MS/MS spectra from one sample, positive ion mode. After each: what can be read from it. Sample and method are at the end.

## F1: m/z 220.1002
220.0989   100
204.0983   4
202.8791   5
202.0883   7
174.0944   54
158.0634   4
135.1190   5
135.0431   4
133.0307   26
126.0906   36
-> Likely formula C9H17NO3S ([M+H]+, ion C9H18NO3S+). Class: Carboxylic acids and derivatives. Elutes at 0.6 min.
Fragment ions: m/z 220.0989 C9H18NO3S+ (precursor) | m/z 202.0883 C9H16NO2S+ (H2O lost) | m/z 174.0944 C8H16NOS+ (CH2O2 lost) | m/z 158.0634 C7H12NOS+ (C2H6O2 lost) | m/z 133.0307 C5H9O2S+ (C4H9NO lost) | m/z 126.0906 C7H12NO+ (C2H6O2S lost)
Structure candidates for C9H17NO3S [M+H]+, most likely first: Met-C4:0, CCCC(=O)NC(CCSC)C(=O)O: 0.04 | 2-(2-methylpropanoylamino)-4-methylsulfanylbutanoic acid, CSCCC(NC(=O)C(C)C)C(=O)O (in silico): 0.04 | 4-methylsulfanyl-2-(2-oxobutylamino)butanoic acid, CCC(=O)CNC(CCSC)C(=O)O: 0.03 | none of these: 0.89

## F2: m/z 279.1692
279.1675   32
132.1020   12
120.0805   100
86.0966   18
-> [M+H]+ of C15H22N2O3. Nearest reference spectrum H-Phe-Leu-OH, CC(C)CC(NC(=O)C(N)Cc1ccccc1)C(=O)O; the fit is partial, so an isomer is as likely. Could also be Phenylalanylisoleucine (CCC(C)C(NC(=O)C(N)Cc1ccccc1)C(=O)O). Elutes at 2.8 min.
Fragment ions: m/z 279.1675 C15H23N2O3+ (precursor) | m/z 132.1020 C6H14NO2+ | m/z 120.0805 C8H10N+ | m/z 86.0966 C5H12N+

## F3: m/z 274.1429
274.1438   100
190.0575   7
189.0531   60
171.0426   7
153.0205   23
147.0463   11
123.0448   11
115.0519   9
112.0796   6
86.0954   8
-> Likely formula C16H19NO3 ([M+H]+, ion C16H20NO3+). Elutes at 4.0 min.
Fragment ions: m/z 274.1438 C16H20NO3+ (precursor) | m/z 189.0531 C11H9O3+ (C5H11N lost) | m/z 171.0426 C11H7O2+ | m/z 86.0954 C5H12N+
Structure candidates for C16H19NO3 [M+H]+, most likely first: O=C(C=CC=Cc1ccc(O)c(O)c1)N1CCCCC1: 0.31 | none of these: 0.69

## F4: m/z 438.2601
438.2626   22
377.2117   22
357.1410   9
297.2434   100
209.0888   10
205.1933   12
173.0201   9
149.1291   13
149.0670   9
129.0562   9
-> lysophosphatidylethanolamine; LPE 15:1; C20H40NO7P; [M+H]+. The chain is known only by its carbons and double bonds. Elutes at 5.4 min.
Fragment ions: m/z 438.2626 C20H41NO7P+ (precursor) | m/z 205.1933 C15H25+ | m/z 173.0201 C3H10O6P+

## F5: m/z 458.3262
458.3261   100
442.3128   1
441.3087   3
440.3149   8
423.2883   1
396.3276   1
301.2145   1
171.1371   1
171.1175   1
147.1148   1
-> Ion formula C28H44NO4+; adduct and structure open. Elutes at 5.5 min.
Fragment ions: m/z 458.3261 C28H44NO4+ (precursor) | m/z 440.3149 C28H42NO3+ (H2O lost) | m/z 423.2883 C28H39O3+ (H2O + NH3 lost) | m/z 301.2145 C20H29O2+ | m/z 171.1371 C10H19O2+

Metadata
Species: Homo sapiens
Instrument: maXis impact HD
Sample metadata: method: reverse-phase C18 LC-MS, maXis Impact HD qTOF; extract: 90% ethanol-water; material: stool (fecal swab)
Dataset: American Gut Phase 1 - Metabolomics
